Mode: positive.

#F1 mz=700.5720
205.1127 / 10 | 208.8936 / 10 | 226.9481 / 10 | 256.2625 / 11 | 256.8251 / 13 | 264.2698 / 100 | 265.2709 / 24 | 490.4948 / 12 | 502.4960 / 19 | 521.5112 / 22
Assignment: Head-group and chain ions give hexosylceramide: HexCer 18:1;O2/16:0, C40H77NO8, [M+H]+. RT = 10.0 min.
Fragment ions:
  m/z 502.4960 C34H64NO+ (loss of C6H14O7)
  m/z 264.2698 C18H34N+
  m/z 256.2625 C16H34NO+

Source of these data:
Study organism: Porites
Acquired on: maXis
Method: maXis QTOF
Study: Coral Interface Metabolomics
